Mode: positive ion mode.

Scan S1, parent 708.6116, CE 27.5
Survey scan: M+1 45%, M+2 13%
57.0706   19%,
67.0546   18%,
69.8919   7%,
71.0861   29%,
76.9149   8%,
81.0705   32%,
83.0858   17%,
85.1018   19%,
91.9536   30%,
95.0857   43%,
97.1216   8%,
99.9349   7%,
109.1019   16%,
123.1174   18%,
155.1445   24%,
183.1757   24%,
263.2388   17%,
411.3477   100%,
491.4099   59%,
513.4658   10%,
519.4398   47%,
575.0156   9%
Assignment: triacylglycerol; TG 40:2; C43H78O6; [M+NH4]+. RT = 1007 s.
Peak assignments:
m/z 57.0706 C4H9+
m/z 67.0546 C5H7+
m/z 71.0861 C5H11+
m/z 81.0705 C6H9+
m/z 83.0858 C6H11+
m/z 85.1018 C6H13+
m/z 95.0857 C7H11+
m/z 109.1019 C8H13+
m/z 123.1174 C9H15+
m/z 155.1445 C10H19O+
m/z 183.1757 C12H23O+
m/z 263.2388 C18H31O+
m/z 411.3477 C25H47O4+
m/z 491.4099 C31H55O4+
m/z 519.4398 C33H59O4+ loss of C10H23NO2

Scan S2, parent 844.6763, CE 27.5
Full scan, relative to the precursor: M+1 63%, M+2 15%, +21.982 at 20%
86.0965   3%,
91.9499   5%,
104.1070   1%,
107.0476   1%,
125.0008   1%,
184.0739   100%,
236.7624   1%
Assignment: PC 40:1, C48H94NO8P, [M+H]+; phosphatidylcholine by its class-specific fragments. RT = 1013 s.
Peak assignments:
m/z 184.0739 C5H15NO4P+

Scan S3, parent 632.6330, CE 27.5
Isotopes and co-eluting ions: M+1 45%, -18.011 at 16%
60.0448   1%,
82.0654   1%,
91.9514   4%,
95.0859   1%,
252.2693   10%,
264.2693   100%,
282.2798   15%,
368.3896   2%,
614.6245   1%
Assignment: Composition C42H82NO2+; not identified further. Likely class: Sphingolipids. RT = 1017 s.
Peak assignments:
m/z 252.2693 C17H34N+
m/z 264.2693 C18H34N+
m/z 282.2798 C18H36NO+

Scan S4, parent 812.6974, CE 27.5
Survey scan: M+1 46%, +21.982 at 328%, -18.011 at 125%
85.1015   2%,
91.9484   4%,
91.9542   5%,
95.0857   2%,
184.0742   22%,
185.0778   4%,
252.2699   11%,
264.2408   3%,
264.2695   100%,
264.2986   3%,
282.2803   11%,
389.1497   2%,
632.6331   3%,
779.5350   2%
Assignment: Level 3: HexCer 18:1;O2/24:0 | C48H93NO8 | [M+H]+. Double-bond positions are not determined. RT = 1013 s.
Peak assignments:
m/z 252.2699 C17H34N+
m/z 264.2695 C18H34N+
m/z 282.2803 C18H36NO+

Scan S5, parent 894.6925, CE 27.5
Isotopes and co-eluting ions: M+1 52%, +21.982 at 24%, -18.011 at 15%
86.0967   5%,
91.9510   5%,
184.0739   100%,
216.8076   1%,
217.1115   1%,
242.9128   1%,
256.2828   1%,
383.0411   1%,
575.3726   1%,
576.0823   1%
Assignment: PC 44:4, C52H96NO8P, [M+H]+; phosphatidylcholine by its class-specific fragments. RT = 1017 s.
Peak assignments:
m/z 86.0967 C5H12N+
m/z 184.0739 C5H15NO4P+

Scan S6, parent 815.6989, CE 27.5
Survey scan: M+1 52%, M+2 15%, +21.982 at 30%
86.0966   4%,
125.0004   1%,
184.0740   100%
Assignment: Lipid SM 42:1;O2 (C47H95N2O6P, [M+H]+); chains and positions are not fixed. RT = 1007 s.
Peak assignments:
m/z 184.0740 C5H15NO4P+

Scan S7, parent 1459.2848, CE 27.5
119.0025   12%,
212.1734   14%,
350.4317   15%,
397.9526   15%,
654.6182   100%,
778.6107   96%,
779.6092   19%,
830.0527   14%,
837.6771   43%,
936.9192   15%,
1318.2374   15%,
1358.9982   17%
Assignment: Unassigned. RT = 1011 s

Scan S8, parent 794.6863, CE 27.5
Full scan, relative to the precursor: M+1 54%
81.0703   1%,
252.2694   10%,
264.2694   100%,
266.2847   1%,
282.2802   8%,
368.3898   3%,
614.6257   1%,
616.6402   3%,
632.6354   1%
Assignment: Likely formula C48H93NO8 ([M+H-H2O]+, ion C48H92NO7+). Likely class: Sphingolipids. RT = 1017 s.
Peak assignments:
m/z 252.2694 C17H34N+
m/z 264.2694 C18H34N+
m/z 282.2802 C18H36NO+

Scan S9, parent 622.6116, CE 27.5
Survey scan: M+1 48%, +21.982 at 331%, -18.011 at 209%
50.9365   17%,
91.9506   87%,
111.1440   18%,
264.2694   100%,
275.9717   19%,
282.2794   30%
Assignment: Fragments are those of a ceramide. Mass fits Cer 18:1;O2/22:0, C40H79NO3, as [M+H]+. Double-bond positions are not determined. RT = 1005 s.
Peak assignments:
m/z 264.2694 C18H34N+
m/z 282.2794 C18H36NO+

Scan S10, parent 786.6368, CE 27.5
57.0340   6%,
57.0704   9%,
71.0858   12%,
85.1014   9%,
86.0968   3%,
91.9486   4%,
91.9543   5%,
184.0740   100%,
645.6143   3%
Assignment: Lipid PE O-40:2 (C45H88NO7P, [M+H]+); chains and positions are not fixed. RT = 1017 s.
Peak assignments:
m/z 57.0340 C3H5O+
m/z 57.0704 C4H9+
m/z 71.0858 C5H11+
m/z 85.1014 C6H13+
m/z 184.0740 C5H15NO4P+

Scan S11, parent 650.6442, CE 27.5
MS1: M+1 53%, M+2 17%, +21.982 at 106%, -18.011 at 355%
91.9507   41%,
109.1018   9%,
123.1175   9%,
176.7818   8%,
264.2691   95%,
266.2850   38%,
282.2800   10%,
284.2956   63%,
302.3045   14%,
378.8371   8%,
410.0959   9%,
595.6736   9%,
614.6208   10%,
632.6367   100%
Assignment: Level 3: Cer 18:1;O2/24:0 | C42H83NO3 | [M+H]+. Double-bond positions are not determined. RT = 1020 s.
Peak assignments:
m/z 109.1018 C8H13+
m/z 123.1175 C9H15+
m/z 264.2691 C18H34N+
m/z 266.2850 C18H36N+
m/z 282.2800 C18H36NO+
m/z 284.2956 C18H38NO+
m/z 302.3045 C18H40NO2+
m/z 614.6208 C42H80NO+ loss of 2 H2O
m/z 632.6367 C42H82NO2+ loss of H2O

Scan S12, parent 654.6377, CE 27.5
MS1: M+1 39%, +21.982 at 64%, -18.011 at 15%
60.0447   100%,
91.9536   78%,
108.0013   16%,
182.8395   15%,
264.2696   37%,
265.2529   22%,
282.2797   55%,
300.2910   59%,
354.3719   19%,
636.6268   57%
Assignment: Likely formula C41H83NO4 ([M+H]+, ion C41H84NO4+). Likely class: Sphingolipids. RT = 1006 s.
Peak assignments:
m/z 60.0447 C2H6NO+
m/z 264.2696 C18H34N+
m/z 265.2529 C18H33O+
m/z 282.2797 C18H36NO+
m/z 300.2910 C18H38NO2+
m/z 354.3719 C23H48NO+
m/z 636.6268 C41H82NO3+ loss of H2O

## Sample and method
Organism: Mus musculus
Mass spectrometer: Thermo Q Exactive Orbitrap
Study design: Mice on different diets (control, high-fat diet, linoleic acid-enriched diet) were treated with dimethyl fumarate or vehicle in an EAE model of multiple sclerosis. Plasma lipidomics tests how diet changes the response to dimethyl fumarate.
Medium: high-fat diet
Treatment: dimethyl fumarate
Material: blood plasma
Sample: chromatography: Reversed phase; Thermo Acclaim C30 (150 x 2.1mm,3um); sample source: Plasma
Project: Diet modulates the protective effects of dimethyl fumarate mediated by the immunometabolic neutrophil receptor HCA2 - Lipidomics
